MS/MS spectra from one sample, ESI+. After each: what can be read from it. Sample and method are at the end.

{"title": "F1", "precursor_mz": 432.2800, "charge": "1+", "MZ": [60.025, 89.060, 133.086, 167.811, 271.216, 338.012, 404.330, 415.254, 432.281], "h": [5, 53, 12, 5, 5, 5, 6, 100, 75], "annotation": ["", "C4H9O2+", "C6H13O3+", "", "", "", "", "C18H39O10+ loss of NH3", "C18H42NO10+ (precursor)"]}
-> [M+NH4]+ of C18H38O10: Nonaethylene glycol, OCCOCCOCCOCCOCCOCCOCCOCCOCCO, or an isomer much like it. Confidence 0.92. RT 5.4 min. Energy setting: 53.
Structure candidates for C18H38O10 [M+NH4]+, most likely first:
- Nonaethylene glycol, OCCOCCOCCOCCOCCOCCOCCOCCOCCO: 49%
- none of these: 51%

{"title": "F2", "precursor_mz": 102.1277, "charge": "1+", "MZ": [58.065, 60.045, 61.029, 61.040, 61.048, 72.081, 74.097, 88.014, 102.128], "h": [24, 6, 5, 8, 3, 4, 16, 3, 100], "annotation": ["C3H8N+ loss of C3H8", "", "", "", "", "C4H10N+ loss of C2H6", "C4H12N+ loss of C2H4", "", "C6H16N+ (precursor)"]}
-> C6H16N+; most likely C6H15N as [M+H]+. No structure assigned. Class: Organonitrogen compounds. Confidence 0.94. RT 5.8 min. Energy setting: 53.
Structure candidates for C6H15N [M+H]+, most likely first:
- Triethylamine, CCN(CC)CC: 36%
- none of these: 64%

{"title": "F3", "precursor_mz": 128.0818, "charge": "1+", "MZ": [58.029, 84.055, 86.060, 87.055, 88.071, 92.002, 128.082], "h": [18, 24, 87, 49, 19, 22, 100], "annotation": ["C2H4NO+ loss of C3H6N2", "C3H6N3+ loss of C2H4O", "C4H8NO+ loss of CH2N2", "C3H7N2O+ loss of C2H3N", "", "", "C5H10N3O+ (precursor)"]}
-> Composition C5H10N3O+; not identified further. Confidence 0.97. RT 7.4 min. Energy setting: 53.

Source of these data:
Mass spectrometer: Thermo Q Exactive Orbitrap
Run type: blank
Dataset: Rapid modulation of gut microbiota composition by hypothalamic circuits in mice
